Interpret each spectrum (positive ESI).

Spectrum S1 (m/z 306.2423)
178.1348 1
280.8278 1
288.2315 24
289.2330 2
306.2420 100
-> Ion formula C19H32NO2+; adduct and structure open. Confidence 0.99. RT 4.6 min.
Peak formulas, by exact mass: 306.2420: C19H32NO2+ (precursor) | 288.2315: C19H30NO+ (H2O lost)

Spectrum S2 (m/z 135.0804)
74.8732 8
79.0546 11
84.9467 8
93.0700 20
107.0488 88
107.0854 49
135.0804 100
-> Ion formula C9H11O+; adduct and structure open. Confidence 1.00. RT 4.6 min.
Peak formulas, by exact mass: 135.0804: C9H11O+ (precursor) | 107.0854: C8H11+ (CO lost) | 107.0488: C7H7O+ (C2H4 lost) | 93.0700: C7H9+ (C2H2O lost) | 79.0546: C6H7+ (C3H4O lost)

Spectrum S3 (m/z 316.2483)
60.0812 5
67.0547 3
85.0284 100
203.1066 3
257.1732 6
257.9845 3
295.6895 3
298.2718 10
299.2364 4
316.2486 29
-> Fragments are those of a acylcarnitine. Mass fits CAR 10:0, C17H33NO4, as [M+H]+. RT 4.7 min.
Peak formulas, by exact mass: 316.2486: C17H34NO4+ (precursor) | 85.0284: C4H5O2+ | 60.0812: C3H10N+

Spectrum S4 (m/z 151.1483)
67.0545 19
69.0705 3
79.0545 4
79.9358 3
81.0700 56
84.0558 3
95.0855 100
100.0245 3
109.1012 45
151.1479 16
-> Ion formula C11H19+; adduct and structure open. Confidence 1.00. RT 4.7 min.
Peak formulas, by exact mass: 151.1479: C11H19+ (precursor) | 109.1012: C8H13+ (C3H6 lost) | 95.0855: C7H11+ (C4H8 lost) | 81.0700: C6H9+ (C5H10 lost) | 67.0545: C5H7+ (C6H12 lost)

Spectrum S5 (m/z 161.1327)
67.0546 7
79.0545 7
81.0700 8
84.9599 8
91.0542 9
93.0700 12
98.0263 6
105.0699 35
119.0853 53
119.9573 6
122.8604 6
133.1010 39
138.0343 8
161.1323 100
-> Ion formula C12H17+; adduct and structure open. Confidence 1.00. RT 4.7 min.
Candidates for C12H18O [M+H-H2O]+, with the chance of each: CC1(C)C2CC=C(C3(O)CC3)C1C2, p=0.10 | 2-ethenyl-6-ethylidenebicyclo[2.2.2]octan-2-ol, C=CC1(O)CC2CCC1C(=CC)C2, p=0.08 | something else, p=0.82
Peak formulas, by exact mass: 161.1323: C12H17+ (precursor) | 133.1010: C10H13+ (C2H4 lost) | 119.0853: C9H11+ (C3H6 lost) | 105.0699: C8H9+ (C4H8 lost) | 93.0700: C7H9+ (C5H8 lost) | 91.0542: C7H7+ (C5H10 lost) | 81.0700: C6H9+ (C6H8 lost) | 79.0545: C6H7+ (C6H10 lost) | 67.0546: C5H7+ (C7H10 lost)

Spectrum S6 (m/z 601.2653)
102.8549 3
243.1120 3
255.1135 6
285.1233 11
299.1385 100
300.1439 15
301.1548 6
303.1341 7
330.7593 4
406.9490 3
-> Likely formula C33H36N4O7 ([M+H]+, ion C33H37N4O7+). Confidence 0.94. RT 4.8 min.
Peak formulas, by exact mass: 303.1341: C16H19N2O4+ | 301.1548: C17H21N2O3+ | 299.1385: C17H19N2O3+ | 285.1233: C16H17N2O3+ | 255.1135: C15H15N2O2+

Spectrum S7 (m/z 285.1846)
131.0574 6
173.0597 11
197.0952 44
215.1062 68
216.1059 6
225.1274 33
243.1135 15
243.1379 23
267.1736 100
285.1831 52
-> Ion formula C19H25O2+; adduct and structure open. Confidence 0.99. RT 4.8 min.
Peak formulas, by exact mass: 285.1831: C19H25O2+ (precursor) | 267.1736: C19H23O+ (H2O lost) | 243.1379: C16H19O2+ (C3H6 lost) | 225.1274: C16H17O+ (C3H8O lost) | 215.1062: C14H15O2+ (C5H10 lost) | 197.0952: C14H13O+ (C5H12O lost) | 173.0597: C11H9O2+

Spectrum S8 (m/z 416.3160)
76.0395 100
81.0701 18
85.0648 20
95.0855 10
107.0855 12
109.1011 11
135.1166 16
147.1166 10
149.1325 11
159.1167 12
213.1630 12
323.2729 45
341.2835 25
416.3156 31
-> Ion formula C26H42NO3+; adduct and structure open. Likely class: Steroids and steroid derivatives. Confidence 1.00. RT 4.9 min.
Peak formulas, by exact mass: 416.3156: C26H42NO3+ (precursor) | 341.2835: C24H37O+ (C2H5NO2 lost) | 323.2729: C24H35+ (C2H7NO3 lost) | 213.1630: C16H21+ | 159.1167: C12H15+ | 149.1325: C11H17+ | 147.1166: C11H15+ | 135.1166: C10H15+ | 109.1011: C8H13+ | 107.0855: C8H11+ | 95.0855: C7H11+ | 85.0648: C5H9O+ | 81.0701: C6H9+ | 76.0395: C2H6NO2+

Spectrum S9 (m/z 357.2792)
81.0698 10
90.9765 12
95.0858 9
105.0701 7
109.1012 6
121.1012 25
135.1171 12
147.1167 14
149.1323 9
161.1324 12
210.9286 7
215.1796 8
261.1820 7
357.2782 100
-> Ion formula C24H37O2+; adduct and structure open. Confidence 0.99. RT 5.0 min.
Peak formulas, by exact mass: 357.2782: C24H37O2+ (precursor) | 215.1796: C16H23+ | 161.1324: C12H17+ | 149.1323: C11H17+ | 147.1167: C11H15+ | 135.1171: C10H15+ | 121.1012: C9H13+ | 109.1012: C8H13+ | 105.0701: C8H9+ | 95.0858: C7H11+ | 81.0698: C6H9+

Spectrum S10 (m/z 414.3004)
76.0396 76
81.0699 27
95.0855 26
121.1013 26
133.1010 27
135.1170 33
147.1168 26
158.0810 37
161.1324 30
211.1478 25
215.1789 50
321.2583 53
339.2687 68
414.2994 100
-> Level 2: Glycoursodeoxycholic acid | C26H43NO5 | [M+H-2H2O]+ | CC(CCC(=O)NCC(=O)O)C1CCC2C3C(O)CC4CC(O)CCC4(C)C3CCC12C Ambiguous: glycodeoxycholic acid (CC(CCC(=O)NCC(=O)O)C1CCC2C3CCC4CC(O)CCC4(C)C3CC(O)C12C) fits too. RT 5.1 min.
Peak formulas, by exact mass: 414.2994: C26H40NO3+ (precursor) | 339.2687: C24H35O+ (C2H5NO2 lost) | 321.2583: C24H33+ (C2H7NO3 lost) | 215.1789: C16H23+ | 211.1478: C16H19+ | 161.1324: C12H17+ | 158.0810: C7H12NO3+ | 147.1168: C11H15+ | 135.1170: C10H15+ | 133.1010: C10H13+ | 121.1013: C9H13+ | 95.0855: C7H11+ | 81.0699: C6H9+ | 76.0396: C2H6NO2+

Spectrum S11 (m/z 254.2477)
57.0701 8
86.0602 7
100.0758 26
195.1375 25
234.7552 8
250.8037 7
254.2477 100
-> Ion formula C16H32NO+; adduct and structure open. Confidence 1.00. RT 5.1 min.
Peak formulas, by exact mass: 254.2477: C16H32NO+ (precursor) | 100.0758: C5H10NO+ | 86.0602: C4H8NO+ | 57.0701: C4H9+

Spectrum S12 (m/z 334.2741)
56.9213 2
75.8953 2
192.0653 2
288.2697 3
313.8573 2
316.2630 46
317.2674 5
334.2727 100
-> Ion formula C21H36NO2+; adduct and structure open. Confidence 1.00. RT 5.1 min.
Peak formulas, by exact mass: 334.2727: C21H36NO2+ (precursor) | 316.2630: C21H34NO+ (H2O lost)

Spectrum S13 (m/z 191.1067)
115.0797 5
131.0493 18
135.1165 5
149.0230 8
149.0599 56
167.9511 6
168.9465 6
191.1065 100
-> Ion formula C12H15O2+; adduct and structure open. Confidence 1.00. RT 5.2 min.
Candidates for C12H14O2 [M+H]+, with the chance of each: Propyl cinnamate, CCCOC(=O)C=Cc1ccccc1, p=0.45 | Isopropyl cinnamate, CC(C)OC(=O)C=Cc1ccccc1, p=0.20 | something else, p=0.35
Peak formulas, by exact mass: 191.1065: C12H15O2+ (precursor) | 149.0599: C9H9O2+ (C3H6 lost) | 135.1165: C10H15+ (C2O2 lost) | 131.0493: C9H7O+ (C3H8O lost)

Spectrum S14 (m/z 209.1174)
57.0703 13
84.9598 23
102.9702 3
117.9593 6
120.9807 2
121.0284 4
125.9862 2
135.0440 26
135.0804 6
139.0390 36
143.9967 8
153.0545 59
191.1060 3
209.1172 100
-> Ion formula C12H17O3+; adduct and structure open. Confidence 1.00. RT 5.2 min.
Peak formulas, by exact mass: 209.1172: C12H17O3+ (precursor) | 191.1060: C12H15O2+ (H2O lost) | 153.0545: C8H9O3+ (C4H8 lost) | 139.0390: C7H7O3+ (C5H10 lost) | 135.0804: C9H11O+ (C3H6O2 lost) | 135.0440: C8H7O2+ (C4H10O lost) | 121.0284: C7H5O2+ (C5H12O lost) | 57.0703: C4H9+

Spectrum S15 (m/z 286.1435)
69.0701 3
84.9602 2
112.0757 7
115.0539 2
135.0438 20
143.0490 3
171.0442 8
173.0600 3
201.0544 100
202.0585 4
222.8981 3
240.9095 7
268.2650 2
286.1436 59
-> Level 2: Piperine | C17H19NO3 | [M+H]+ | O=C(C=CC=Cc1ccc2c(c1)OCO2)N1CCCCC1. RT 5.3 min.
Peak formulas, by exact mass: 286.1436: C17H20NO3+ (precursor) | 201.0544: C12H9O3+ (C5H11N lost) | 173.0600: C11H9O2+ | 171.0442: C11H7O2+ | 143.0490: C10H7O+ | 135.0438: C8H7O2+ | 115.0539: C9H7+ | 112.0757: C6H10NO+

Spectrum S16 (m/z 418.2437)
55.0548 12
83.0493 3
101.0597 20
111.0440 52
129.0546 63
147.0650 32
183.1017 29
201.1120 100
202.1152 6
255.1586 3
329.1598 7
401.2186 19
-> Ion formula C20H36NO8+; adduct and structure open. Confidence 1.00. RT 5.4 min.
Peak formulas, by exact mass: 329.1598: C16H25O7+ (C4H11NO lost) | 201.1120: C10H17O4+ | 183.1017: C10H15O3+ | 147.0650: C6H11O4+ | 129.0546: C6H9O3+ | 111.0440: C6H7O2+ | 101.0597: C5H9O2+ | 55.0548: C4H7+

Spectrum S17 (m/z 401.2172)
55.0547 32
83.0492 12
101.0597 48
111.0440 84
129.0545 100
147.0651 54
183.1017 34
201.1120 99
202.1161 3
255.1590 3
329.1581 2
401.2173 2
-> Ion formula C20H33O8+; adduct and structure open. Likely class: Carboxylic acids and derivatives. Confidence 1.00. RT 5.4 min.
Peak formulas, by exact mass: 401.2173: C20H33O8+ (precursor) | 201.1120: C10H17O4+ | 183.1017: C10H15O3+ | 147.0651: C6H11O4+ | 129.0545: C6H9O3+ | 111.0440: C6H7O2+ | 101.0597: C5H9O2+ | 83.0492: C5H7O+ | 55.0547: C4H7+

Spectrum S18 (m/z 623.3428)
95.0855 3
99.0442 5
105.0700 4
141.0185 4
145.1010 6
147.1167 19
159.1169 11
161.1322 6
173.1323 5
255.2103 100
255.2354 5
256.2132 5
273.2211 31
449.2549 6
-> Likely formula C33H50O11 ([M+H]+, ion C33H51O11+). Confidence 0.93. RT 5.4 min.
Candidates for C33H50O11 [M+H]+, with the chance of each: CC1C2C(CC3C4CCC5CC(OC6OC(C(=O)O)C(O)C(O)C6O)CCC5(C)C4CCC32C)OC12CCC(C(=O)O)CO2 (in silico), p=0.14 | something else, p=0.86
Peak formulas, by exact mass: 273.2211: C19H29O+ | 255.2103: C19H27+ | 173.1323: C13H17+ | 161.1322: C12H17+ | 159.1169: C12H15+ | 147.1167: C11H15+ | 145.1010: C11H13+ | 141.0185: C6H5O4+ | 99.0442: C5H7O2+

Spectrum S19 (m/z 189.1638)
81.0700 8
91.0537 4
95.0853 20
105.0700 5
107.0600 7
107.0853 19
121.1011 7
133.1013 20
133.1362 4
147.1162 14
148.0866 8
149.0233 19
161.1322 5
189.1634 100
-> Ion formula C14H21+; adduct and structure open. Confidence 1.00. RT 5.5 min.
Peak formulas, by exact mass: 189.1634: C14H21+ (precursor) | 161.1322: C12H17+ (C2H4 lost) | 147.1162: C11H15+ (C3H6 lost) | 133.1013: C10H13+ (C4H8 lost) | 121.1011: C9H13+ (C5H8 lost) | 107.0853: C8H11+ (C6H10 lost) | 105.0700: C8H9+ (C6H12 lost) | 95.0853: C7H11+ (C7H10 lost) | 91.0537: C7H7+ (C7H14 lost) | 81.0700: C6H9+

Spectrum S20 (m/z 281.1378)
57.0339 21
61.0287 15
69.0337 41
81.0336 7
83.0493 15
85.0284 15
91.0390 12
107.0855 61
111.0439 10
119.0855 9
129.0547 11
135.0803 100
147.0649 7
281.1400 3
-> Ion formula C15H21O5+; adduct and structure open. Confidence 1.00. RT 5.6 min.
Candidates for C15H22O6 [M+H-H2O]+, with the chance of each: Cc1ccc(C2OC(CO)C(O)C(C(O)CO)O2)cc1C, p=0.27 | Cc1ccc(C2OCC(O)C(C(O)C(O)CO)O2)cc1C, p=0.09 | Cc1ccc(C2OCC(O)C(C(O)C(O)CO)O2)c(C)c1, p=0.07 | something else, p=0.57
Peak formulas, by exact mass: 281.1400: C15H21O5+ (precursor) | 147.0649: C6H11O4+ | 135.0803: C9H11O+ | 129.0547: C6H9O3+ | 119.0855: C9H11+ | 111.0439: C6H7O2+ | 107.0855: C8H11+ | 91.0390: C3H7O3+ | 85.0284: C4H5O2+ | 83.0493: C5H7O+ | 81.0336: C5H5O+ | 69.0337: C4H5O+ | 61.0287: C2H5O2+ | 57.0339: C3H5O+

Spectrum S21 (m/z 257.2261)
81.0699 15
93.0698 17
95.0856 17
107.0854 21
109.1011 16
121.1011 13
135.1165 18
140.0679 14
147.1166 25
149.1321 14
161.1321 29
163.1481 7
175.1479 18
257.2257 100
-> Ion formula C19H29+; adduct and structure open. Confidence 1.00. RT 5.8 min.
Peak formulas, by exact mass: 257.2257: C19H29+ (precursor) | 175.1479: C13H19+ (C6H10 lost) | 163.1481: C12H19+ (C7H10 lost) | 161.1321: C12H17+ (C7H12 lost) | 149.1321: C11H17+ | 147.1166: C11H15+ | 135.1165: C10H15+ | 121.1011: C9H13+ | 109.1011: C8H13+ | 107.0854: C8H11+ | 95.0856: C7H11+ | 93.0698: C7H9+ | 81.0699: C6H9+

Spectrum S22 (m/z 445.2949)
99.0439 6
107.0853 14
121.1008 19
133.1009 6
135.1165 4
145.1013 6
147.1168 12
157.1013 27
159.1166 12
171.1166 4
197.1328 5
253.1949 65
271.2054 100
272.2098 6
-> Ion formula C27H41O5+; adduct and structure open. Confidence 1.00. RT 6.1 min.
Peak formulas, by exact mass: 271.2054: C19H27O+ | 253.1949: C19H25+ | 197.1328: C15H17+ | 159.1166: C12H15+ | 157.1013: C12H13+ | 147.1168: C11H15+ | 145.1013: C11H13+ | 133.1009: C10H13+ | 121.1008: C9H13+ | 107.0853: C8H11+ | 99.0439: C5H7O2+

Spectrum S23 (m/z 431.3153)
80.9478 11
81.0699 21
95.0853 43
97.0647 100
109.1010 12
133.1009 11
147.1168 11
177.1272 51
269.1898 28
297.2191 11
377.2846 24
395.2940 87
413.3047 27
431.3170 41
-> Level 3: C27H42O4 | [M+H]+ | CC(CCCC(C)C1CCC2C3C(O)CC4=CC(=O)CCC4(C)C3CCC12C)C(=O)O or isomer Ambiguous: CC(CCCC(C)C1CCC2C3C(O)C=C4CC(=O)CCC4(C)C3CCC12C)C(=O)O fits too. RT 6.2 min.
Peak formulas, by exact mass: 431.3170: C27H43O4+ (precursor) | 413.3047: C27H41O3+ (H2O lost) | 395.2940: C27H39O2+ (2 H2O lost) | 377.2846: C27H37O+ (3 H2O lost) | 269.1898: C19H25O+ | 177.1272: C12H17O+ | 147.1168: C11H15+ | 133.1009: C10H13+ | 109.1010: C8H13+ | 97.0647: C6H9O+ | 95.0853: C7H11+ | 81.0699: C6H9+

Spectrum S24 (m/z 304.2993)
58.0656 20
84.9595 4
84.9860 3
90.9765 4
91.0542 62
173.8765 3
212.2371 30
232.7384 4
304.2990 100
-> Benzododecinium, CCCCCCCCCCCC[N+](C)(C)Cc1ccccc1 or a close isomer (C21H38N, [M]+). Confidence 0.96. RT 6.2 min.
Candidates for C21H38N [M]+, with the chance of each: Benzododecinium, CCCCCCCCCCCC[N+](C)(C)Cc1ccccc1, p=0.96 | something else, p=0.04
Peak formulas, by exact mass: 304.2990: C21H38N+ (precursor) | 212.2371: C14H30N+ (C7H8 lost) | 91.0542: C7H7+ | 58.0656: C3H8N+

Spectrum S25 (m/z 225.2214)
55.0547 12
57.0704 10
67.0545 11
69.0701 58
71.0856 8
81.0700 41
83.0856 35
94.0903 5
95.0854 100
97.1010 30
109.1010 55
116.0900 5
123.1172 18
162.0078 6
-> Ion formula C15H29O+; adduct and structure open. Confidence 1.00. RT 6.3 min.
Peak formulas, by exact mass: 123.1172: C9H15+ | 109.1010: C8H13+ | 97.1010: C7H13+ | 95.0854: C7H11+ | 83.0856: C6H11+ | 81.0700: C6H9+ | 71.0856: C5H11+ | 69.0701: C5H9+ | 67.0545: C5H7+ | 57.0704: C4H9+ | 55.0547: C4H7+

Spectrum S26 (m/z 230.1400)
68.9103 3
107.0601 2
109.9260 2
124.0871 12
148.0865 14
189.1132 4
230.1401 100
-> Ion formula C12H16N5+; adduct and structure open. Confidence 1.00. RT 6.3 min.
Peak formulas, by exact mass: 230.1401: C12H16N5+ (precursor) | 189.1132: C10H13N4+ (C2H3N lost) | 148.0865: C8H10N3+ (C4H6N2 lost) | 124.0871: C6H10N3+ | 107.0601: C6H7N2+

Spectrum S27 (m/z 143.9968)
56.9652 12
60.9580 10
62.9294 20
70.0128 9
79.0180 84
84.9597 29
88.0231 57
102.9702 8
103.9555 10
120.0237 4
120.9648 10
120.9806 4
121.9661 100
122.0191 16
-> Unknown. RT 6.4 min.

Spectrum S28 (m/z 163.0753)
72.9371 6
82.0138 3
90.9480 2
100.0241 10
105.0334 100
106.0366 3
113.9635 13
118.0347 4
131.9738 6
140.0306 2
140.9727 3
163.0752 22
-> Ion formula C10H11O2+; adduct and structure open. Confidence 0.92. RT 6.5 min.
Candidates, with the chance of each: Benzoylacetone, CC(=O)CC(=O)c1ccccc1 as [M+H]+, p=0.30 | Allyl benzoate, C=CCOC(=O)c1ccccc1 as [M+H]+, p=0.06 | 2-hydroxypropyl benzoate, CC(O)COC(=O)c1ccccc1 as [M+H-H2O]+, p=0.05 | 3-hydroxypropyl benzoate, O=C(OCCCO)c1ccccc1 as [M+H-H2O]+, p=0.03 | something else, p=0.56
Peak formulas, by exact mass: 163.0752: C10H11O2+ (precursor) | 105.0334: C7H5O+ (C3H6O lost)

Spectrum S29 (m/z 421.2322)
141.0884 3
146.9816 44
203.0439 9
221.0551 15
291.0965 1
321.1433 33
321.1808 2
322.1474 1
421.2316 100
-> Likely formula C18H39O7P ([M+Na]+, ion C18H39NaO7P+). Likely class: Organic phosphoric acids and derivatives. Confidence 1.00. RT 6.5 min.
Candidates for C18H39O7P [M+Na]+, with the chance of each: Tri(butoxyethyl)phosphate, CCCCOCCOP(=O)(OCCOCCCC)OCCOCCCC, p=0.17 | something else, p=0.83
Peak formulas, by exact mass: 421.2316: C18H39NaO7P+ (precursor) | 321.1808: C13H31NaO5P+ | 321.1433: C12H27NaO6P+ | 221.0551: C6H15NaO5P+ | 203.0439: C6H13NaO4P+ | 146.9816: C2H5NaO4P+ | 141.0884: C6H14NaO2+

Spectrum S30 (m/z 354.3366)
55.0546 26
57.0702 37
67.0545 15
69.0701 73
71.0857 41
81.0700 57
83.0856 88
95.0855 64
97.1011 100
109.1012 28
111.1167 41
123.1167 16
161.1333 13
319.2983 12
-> Ion formula C22H44NO2+; adduct and structure open. Confidence 1.00. RT 6.6 min.
Peak formulas, by exact mass: 319.2983: C22H39O+ (H2O + NH3 lost) | 161.1333: C12H17+ | 123.1167: C9H15+ | 111.1167: C8H15+ | 109.1012: C8H13+ | 97.1011: C7H13+ | 95.0855: C7H11+ | 83.0856: C6H11+ | 81.0700: C6H9+ | 71.0857: C5H11+ | 69.0701: C5H9+ | 67.0545: C5H7+ | 57.0702: C4H9+ | 55.0546: C4H7+

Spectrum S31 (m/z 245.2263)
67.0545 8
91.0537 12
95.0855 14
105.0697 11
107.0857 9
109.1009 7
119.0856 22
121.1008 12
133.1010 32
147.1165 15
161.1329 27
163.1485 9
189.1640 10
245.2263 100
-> Ion formula C18H29+; adduct and structure open. Confidence 1.00. RT 6.7 min.
Peak formulas, by exact mass: 245.2263: C18H29+ (precursor) | 189.1640: C14H21+ (C4H8 lost) | 163.1485: C12H19+ (C6H10 lost) | 161.1329: C12H17+ (C6H12 lost) | 147.1165: C11H15+ (C7H14 lost) | 133.1010: C10H13+ | 121.1008: C9H13+ | 119.0856: C9H11+ | 109.1009: C8H13+ | 107.0857: C8H11+ | 105.0697: C8H9+ | 95.0855: C7H11+ | 91.0537: C7H7+ | 67.0545: C5H7+

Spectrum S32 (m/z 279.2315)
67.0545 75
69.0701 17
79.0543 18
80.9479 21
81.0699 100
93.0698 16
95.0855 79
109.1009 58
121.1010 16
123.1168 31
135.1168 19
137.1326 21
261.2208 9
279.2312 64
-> Ion formula C18H31O2+; adduct and structure open. Likely class: Fatty Acyls. Confidence 1.00. RT 6.8 min.
Peak formulas, by exact mass: 279.2312: C18H31O2+ (precursor) | 261.2208: C18H29O+ (H2O lost) | 137.1326: C10H17+ | 135.1168: C10H15+ | 123.1168: C9H15+ | 121.1010: C9H13+ | 109.1009: C8H13+ | 95.0855: C7H11+ | 93.0698: C7H9+ | 81.0699: C6H9+ | 79.0543: C6H7+ | 69.0701: C5H9+ | 67.0545: C5H7+

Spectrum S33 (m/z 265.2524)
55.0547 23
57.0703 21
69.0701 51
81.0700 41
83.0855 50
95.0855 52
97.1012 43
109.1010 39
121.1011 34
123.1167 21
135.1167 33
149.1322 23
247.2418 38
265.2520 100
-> FA 18:1, C18H34O2, [M+H-H2O]+ (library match). RT 6.9 min.
Peak formulas, by exact mass: 265.2520: C18H33O+ (precursor) | 247.2418: C18H31+ (H2O lost) | 149.1322: C11H17+ | 135.1167: C10H15+ | 123.1167: C9H15+ | 121.1011: C9H13+ | 109.1010: C8H13+ | 97.1012: C7H13+ | 95.0855: C7H11+ | 83.0855: C6H11+ | 81.0700: C6H9+ | 69.0701: C5H9+ | 57.0703: C4H9+ | 55.0547: C4H7+

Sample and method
Source: Homo sapiens
MS platform: Q Exactive
Study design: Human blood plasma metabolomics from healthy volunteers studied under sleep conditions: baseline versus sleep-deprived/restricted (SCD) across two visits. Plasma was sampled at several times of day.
Time: Visit2
Material: blood plasma
Clinical group: sleep deprivation
Sampling clock time: 17:20
Extract: methanol-water (4:1)
Method: C18 positive mode Q Exactive
Dataset: ONR Primary - Human-Plasma
